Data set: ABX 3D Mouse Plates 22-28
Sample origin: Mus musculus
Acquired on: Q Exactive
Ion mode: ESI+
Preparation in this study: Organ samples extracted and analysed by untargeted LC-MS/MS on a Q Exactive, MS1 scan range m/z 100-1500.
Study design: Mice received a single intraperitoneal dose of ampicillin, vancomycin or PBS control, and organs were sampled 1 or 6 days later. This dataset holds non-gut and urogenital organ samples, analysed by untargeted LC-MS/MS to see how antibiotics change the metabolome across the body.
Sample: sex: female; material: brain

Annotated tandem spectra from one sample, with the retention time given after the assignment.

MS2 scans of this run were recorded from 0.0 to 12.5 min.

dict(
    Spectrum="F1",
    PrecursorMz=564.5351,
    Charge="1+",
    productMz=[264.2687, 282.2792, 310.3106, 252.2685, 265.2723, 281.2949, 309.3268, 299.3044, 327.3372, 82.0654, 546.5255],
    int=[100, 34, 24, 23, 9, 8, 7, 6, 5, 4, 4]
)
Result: ceramide; Cer 18:1;O2/18:1; C36H69NO3; [M+H]+. Observed at 9.89 min.
Annotated peaks: 546.5255: C36H68NO2+ loss of H2O | 310.3106: C20H40NO+ | 282.2792: C18H36NO+ | 264.2687: C18H34N+ | 252.2685: C17H34N+ | 82.0654: C5H8N+

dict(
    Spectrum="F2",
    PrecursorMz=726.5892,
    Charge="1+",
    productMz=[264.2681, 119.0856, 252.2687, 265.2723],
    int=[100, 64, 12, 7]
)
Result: Level 3: HexCer 18:1;O2/18:1 | C42H79NO8 | [M+H]+. Observed at 9.78 min.
Annotated peaks: 264.2681: C18H34N+ | 252.2687: C17H34N+ | 119.0856: C9H11+

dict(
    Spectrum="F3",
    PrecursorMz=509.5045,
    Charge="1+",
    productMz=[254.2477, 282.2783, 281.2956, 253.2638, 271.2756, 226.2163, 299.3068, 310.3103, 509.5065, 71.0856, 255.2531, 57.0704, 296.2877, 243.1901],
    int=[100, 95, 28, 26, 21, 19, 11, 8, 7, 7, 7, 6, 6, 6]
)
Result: C32H65N2O2+; most likely C32H64N2O2 as [M+H]+. No structure assigned. Class: Fatty Acyls. Estimated probability 0.93. Observed at 10.24 min.
Structure candidates for C32H64N2O2 [M+H]+, most likely first: 50% N-[2-(tetradecanoylamino)ethyl]hexadecanamide, CCCCCCCCCCCCCCCC(=O)NCCNC(=O)CCCCCCCCCCCCC | 50% something else
Annotated peaks: 509.5065: precursor | 310.3103: C20H40NO+ | 299.3068: C18H39N2O+ | 281.2956: C18H37N2+ | 271.2756: C16H35N2O+ | 254.2477: C16H32NO+ | 253.2638: C16H33N2+ | 226.2163: C14H28NO+ | 71.0856: C5H11+ | 57.0704: C4H9+

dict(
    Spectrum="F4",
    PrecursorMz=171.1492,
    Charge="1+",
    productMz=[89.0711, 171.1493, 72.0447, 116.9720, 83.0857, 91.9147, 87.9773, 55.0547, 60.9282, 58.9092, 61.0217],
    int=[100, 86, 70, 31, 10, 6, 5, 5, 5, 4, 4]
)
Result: C9H19N2O+; most likely C9H18N2O as [M+H]+. No structure assigned. Estimated probability 0.92. Observed at 10.16 min.
Structure candidates for C9H18N2O [M+H]+, most likely first: 42% 3-Cyclohexyl-1,1-dimethylurea, CN(C)C(=O)NC1CCCCC1 | 58% something else
Annotated peaks: 171.1493: precursor | 89.0711: C3H9N2O+ loss of C6H10 | 83.0857: C6H11+ loss of C3H8N2O | 72.0447: C3H6NO+ loss of C6H13N | 55.0547: C4H7+

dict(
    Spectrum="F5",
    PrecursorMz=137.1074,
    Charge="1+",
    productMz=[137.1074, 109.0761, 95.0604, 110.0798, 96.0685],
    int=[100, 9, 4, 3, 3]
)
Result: C8H13N2+; most likely C8H12N2 as [M+H]+. No structure assigned. Estimated probability 0.91. Observed at 10.20 min.
Annotated peaks: 137.1074: precursor | 109.0761: C6H9N2+ loss of C2H4 | 95.0604: C5H7N2+ loss of C3H6

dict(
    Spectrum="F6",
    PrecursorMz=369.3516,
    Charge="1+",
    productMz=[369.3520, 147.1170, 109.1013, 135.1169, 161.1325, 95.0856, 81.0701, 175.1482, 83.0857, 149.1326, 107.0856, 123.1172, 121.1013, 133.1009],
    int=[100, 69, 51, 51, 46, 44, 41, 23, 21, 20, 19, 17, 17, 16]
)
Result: Ion formula C27H45+; adduct and structure open. Estimated probability 1.00. Observed at 10.03 min.
Annotated peaks: 369.3520: precursor | 175.1482: C13H19+ | 161.1325: C12H17+ | 149.1326: C11H17+ | 147.1170: C11H15+ | 135.1169: C10H15+ | 133.1009: C10H13+ | 123.1172: C9H15+ | 121.1013: C9H13+ | 109.1013: C8H13+ | 107.0856: C8H11+ | 95.0856: C7H11+ | 83.0857: C6H11+ | 81.0701: C6H9+

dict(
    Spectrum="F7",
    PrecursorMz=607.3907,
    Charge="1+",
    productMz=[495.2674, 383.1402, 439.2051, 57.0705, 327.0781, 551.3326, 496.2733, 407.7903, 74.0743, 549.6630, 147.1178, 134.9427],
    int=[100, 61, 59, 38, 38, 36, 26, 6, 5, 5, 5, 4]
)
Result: C38H56O4P+; most likely C38H55O4P as [M+H]+. No structure assigned. Class: Organic phosphoric acids and derivatives. Estimated probability 0.96. Observed at 10.54 min.
Structure candidates for C38H55O4P [M+H]+, most likely first: 15% CC(C)(C)c1ccc(OP(=O)(Oc2ccc(C(C)(C)C)cc2C(C)(C)C)Oc2ccc(C(C)(C)C)cc2C(C)(C)C)cc1 (in silico) | 14% (2-tert-butylphenyl) bis(2,4-ditert-butylphenyl) phosphate, CC(C)(C)c1ccc(OP(=O)(Oc2ccccc2C(C)(C)C)Oc2ccc(C(C)(C)C)cc2C(C)(C)C)c(C(C)(C)C)c1 | 71% something else
Annotated peaks: 495.2674: C30H40O4P+ | 439.2051: C26H32O4P+ | 383.1402: C22H24O4P+ | 327.0781: C18H16O4P+ | 147.1178: C11H15+ | 57.0705: C4H9+

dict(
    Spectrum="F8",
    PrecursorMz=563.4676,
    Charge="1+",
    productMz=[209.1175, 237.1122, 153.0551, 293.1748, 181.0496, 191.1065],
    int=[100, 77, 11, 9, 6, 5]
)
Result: Ion formula C35H63O5+; adduct and structure open. Estimated probability 0.98. Observed at 10.30 min.
Annotated peaks: 293.1748: C17H25O4+ | 237.1122: C13H17O4+ | 209.1175: C12H17O3+ | 191.1065: C12H15O2+ | 181.0496: C9H9O4+ | 153.0551: C8H9O3+
